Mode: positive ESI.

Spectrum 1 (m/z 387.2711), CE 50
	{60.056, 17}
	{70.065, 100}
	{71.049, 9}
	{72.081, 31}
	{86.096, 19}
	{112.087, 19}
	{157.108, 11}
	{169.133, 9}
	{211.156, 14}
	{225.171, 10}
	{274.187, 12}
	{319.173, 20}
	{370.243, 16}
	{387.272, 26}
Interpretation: Likely formula C17H34N6O4 ([M+H]+, ion C17H35N6O4+). Likely class: Polypeptides. Confidence 0.94. Observed at 8.5 min.
Fragment ions: 387.272 precursor; 274.187 C11H24N5O3+; 225.171 C11H21N4O+; 211.156 C10H19N4O+; 169.133 C9H17N2O+; 157.108 C6H13N4O+; 112.087 C5H10N3+; 86.096 C5H12N+; 72.081 C4H10N+; 71.049 C4H7O+; 70.065 C4H8N+

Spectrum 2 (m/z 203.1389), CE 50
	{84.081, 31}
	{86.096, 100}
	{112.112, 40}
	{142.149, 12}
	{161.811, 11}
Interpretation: Ion formula C9H19N2O3+; adduct and structure open. Confidence 0.95. Observed at 8.5 min.
Fragment ions: 112.112 C7H14N+ (C2H5NO3 lost); 86.096 C5H12N+; 84.081 C5H10N+
Possible structures for C9H18N2O3 [M+H]+ (probability): Leu-ala, CC(C)CC(N)C(=O)NC(C)C(=O)O, p=15%; Ala-Ile, CCC(C)C(NC(=O)C(C)N)C(=O)O, p=4%; other, p=81%

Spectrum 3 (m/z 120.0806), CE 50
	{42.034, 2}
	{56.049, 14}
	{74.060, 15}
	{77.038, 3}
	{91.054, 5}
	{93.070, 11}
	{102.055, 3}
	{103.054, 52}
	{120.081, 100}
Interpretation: Ion formula C8H10N+; adduct and structure open. Possibly formed in the source. Confidence 1.00. Observed at 8.5 min.
Fragment ions: 120.081 precursor; 103.054 C8H7+ (NH3 lost); 93.070 C7H9+ (HCN lost); 91.054 C7H7+ (CH3N lost); 77.038 C6H5+ (C2H5N lost); 56.049 C3H6N+ (C5H4 lost); 42.034 C2H4N+ (C6H6 lost)

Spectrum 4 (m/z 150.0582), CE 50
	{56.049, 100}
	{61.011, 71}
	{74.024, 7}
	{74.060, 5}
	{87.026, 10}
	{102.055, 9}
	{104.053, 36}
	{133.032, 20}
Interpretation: [M+H]+, C5H11NO2S, CSCCC(N)C(=O)O, Methionine [level 2]. Belongs to Organic acids and derivatives > Carboxylic acids and derivatives. Observed at 8.5 min.
Fragment ions: 133.032 C5H9O2S+ (NH3 lost); 104.053 C4H10NS+ (CH2O2 lost); 102.055 C4H8NO2+ (CH4S lost); 87.026 C4H7S+ (CH5NO2 lost); 74.060 C3H8NO+ (C2H4OS lost); 74.024 C2H4NO2+ (C3H8S lost); 61.011 C2H5S+ (C3H7NO2 lost); 56.049 C3H6N+ (C2H6O2S lost)

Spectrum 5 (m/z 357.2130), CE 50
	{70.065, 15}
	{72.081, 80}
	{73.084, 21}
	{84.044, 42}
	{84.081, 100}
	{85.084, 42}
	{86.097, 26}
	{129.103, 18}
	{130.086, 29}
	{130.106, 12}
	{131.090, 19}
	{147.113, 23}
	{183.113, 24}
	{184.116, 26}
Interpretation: Likely formula C16H28N4O5 ([M+H]+, ion C16H29N4O5+). Likely class: Polypeptides. Confidence 0.90. Observed at 8.5 min.
Fragment ions: 183.113 C9H15N2O2+; 147.113 C6H15N2O2+; 130.086 C6H12NO2+; 129.103 C6H13N2O+; 86.097 C5H12N+; 84.081 C5H10N+; 84.044 C4H6NO+; 72.081 C4H10N+; 70.065 C4H8N+
Possible structures (probability): PyroGlu-Val-Lys, CC(C)C(NC(=O)C1CCC(=O)N1)C(=O)NC(CCCCN)C(=O)O as [M+H]+, p=49%; glutamylvalyllysine, CC(C)C(NC(=O)C(N)CCC(=O)O)C(=O)NC(CCCCN)C(=O)O as [M+H-H2O]+, p=10%; other, p=41%

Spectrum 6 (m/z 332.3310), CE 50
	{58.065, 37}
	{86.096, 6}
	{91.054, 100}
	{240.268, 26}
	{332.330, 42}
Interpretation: Ion formula C23H42N+; adduct and structure open. Likely class: Benzene and substituted derivatives. Confidence 1.00. Observed at 8.5 min.
Fragment ions: 332.330 precursor; 240.268 C16H34N+ (C7H8 lost); 91.054 C7H7+; 86.096 C5H12N+; 58.065 C3H8N+

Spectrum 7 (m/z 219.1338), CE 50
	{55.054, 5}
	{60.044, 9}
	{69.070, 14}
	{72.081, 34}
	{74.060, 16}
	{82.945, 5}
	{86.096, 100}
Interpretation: Level 3: related to the [M+H]+ ion of gamma-Glutamyl-2-aminobutyric acid, CCC(NC(=O)CCC(N)C(=O)O)C(=O)O, with +H2 -O (-13.9793 Da). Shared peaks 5, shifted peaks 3. Formula C9H18N2O4, [M+H]+. Probably a carbonyl reduced to CH2; the site is not known. The formula is firmer than the structure. Observed at 8.5 min.
Fragment ions: 86.096 C5H12N+; 74.060 C3H8NO+; 72.081 C4H10N+; 69.070 C5H9+; 60.044 C2H6NO+

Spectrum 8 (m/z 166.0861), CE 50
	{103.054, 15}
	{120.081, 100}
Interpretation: C9H11NO2, seen as [M+H]+. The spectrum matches Phenylalanine, NC(Cc1ccccc1)C(=O)O (MSI level 2). Compound class: Organic acids and derivatives / Carboxylic acids and derivatives. Observed at 8.5 min.
Fragment ions: 120.081 C8H10N+ (CH2O2 lost); 103.054 C8H7+ (CH5NO2 lost)

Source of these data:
Instrument: Thermo Orbitrap Exploris 240
Run type: pooled QC
Sample metadata: material: Bacterial cells
Dataset: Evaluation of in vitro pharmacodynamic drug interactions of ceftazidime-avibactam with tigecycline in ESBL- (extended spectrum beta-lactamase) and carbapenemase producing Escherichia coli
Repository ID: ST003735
